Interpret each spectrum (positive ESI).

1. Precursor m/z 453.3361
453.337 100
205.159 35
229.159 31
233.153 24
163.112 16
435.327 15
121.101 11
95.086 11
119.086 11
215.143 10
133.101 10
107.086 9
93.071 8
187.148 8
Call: Ion formula C30H45O3+; adduct and structure open. (p = 0.92). Energy setting: 27.5.
Peaks:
  93.071 = C7H9+
  95.086 = C7H11+
  107.086 = C8H11+
  119.086 = C9H11+
  121.101 = C9H13+
  133.101 = C10H13+
  163.112 = C11H15O+
  187.148 = C14H19+
  205.159 = C14H21O+
  215.143 = C15H19O+
  229.159 = C16H21O+
  233.153 = C15H21O2+
  435.327 = C30H43O2+ (loss of H2O)
  453.337 = C30H45O3+ precursor

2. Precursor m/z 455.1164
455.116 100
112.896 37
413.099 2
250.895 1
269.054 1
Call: Unknown. Energy setting: 27.5.

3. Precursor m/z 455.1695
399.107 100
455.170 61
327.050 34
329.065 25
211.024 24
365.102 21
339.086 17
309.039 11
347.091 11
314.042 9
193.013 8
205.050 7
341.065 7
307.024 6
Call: Ion formula C25H27O8+; adduct and structure open. (p = 0.95). Energy setting: 27.5.
Peaks:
  193.013 = C9H5O5+
  205.050 = C11H9O4+
  211.024 = C9H7O6+
  309.039 = C17H9O6+ (loss of C8H18O2)
  327.050 = C17H11O7+ (loss of C8H16O)
  329.065 = C17H13O7+ (loss of C8H14O)
  339.086 = C19H15O6+ (loss of C6H12O2)
  341.065 = C18H13O7+ (loss of C7H14O)
  365.102 = C21H17O6+ (loss of C4H10O2)
  399.107 = C21H19O8+ (loss of C4H8)
  455.170 = C25H27O8+ precursor

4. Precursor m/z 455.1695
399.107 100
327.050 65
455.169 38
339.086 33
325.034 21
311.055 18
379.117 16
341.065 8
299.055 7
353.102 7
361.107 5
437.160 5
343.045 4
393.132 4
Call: C25H27O8+; most likely C25H26O8 as [M+H]+. No structure assigned. Class: Flavonoids. (p = 0.80). Energy setting: 27.5.
Peaks:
  299.055 = C16H11O6+ (loss of C9H16O2)
  311.055 = C17H11O6+ (loss of C8H16O2)
  325.034 = C17H9O7+ (loss of C8H18O)
  327.050 = C17H11O7+ (loss of C8H16O)
  339.086 = C19H15O6+ (loss of C6H12O2)
  341.065 = C18H13O7+ (loss of C7H14O)
  343.045 = C17H11O8+ (loss of C8H16)
  353.102 = C20H17O6+ (loss of C5H10O2)
  361.107 = C22H17O5+ (loss of C3H10O3)
  379.117 = C22H19O6+ (loss of C3H8O2)
  399.107 = C21H19O8+ (loss of C4H8)
  437.160 = C25H25O7+ (loss of H2O)
  455.169 = C25H27O8+ precursor

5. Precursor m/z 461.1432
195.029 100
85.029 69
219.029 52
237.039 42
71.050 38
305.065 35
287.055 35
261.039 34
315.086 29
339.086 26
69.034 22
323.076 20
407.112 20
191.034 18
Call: Ion formula C23H25O10+; adduct and structure open. (p = 0.99). Energy setting: 27.5.
Peaks:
  69.034 = C4H5O+
  71.050 = C4H7O+
  85.029 = C4H5O2+
  191.034 = C10H7O4+
  195.029 = C9H7O5+
  219.029 = C11H7O5+
  237.039 = C11H9O6+
  261.039 = C13H9O6+
  287.055 = C15H11O6+ (loss of C8H14O4)
  305.065 = C15H13O7+ (loss of C8H12O3)
  315.086 = C17H15O6+ (loss of C6H10O4)
  323.076 = C15H15O8+ (loss of C8H10O2)
  339.086 = C19H15O6+ (loss of C4H10O4)
  407.112 = C23H19O7+ (loss of 3 H2O)

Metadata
Organism listed for the study: Ormosia hosiei
Acquired on: Q Exactive
Dataset: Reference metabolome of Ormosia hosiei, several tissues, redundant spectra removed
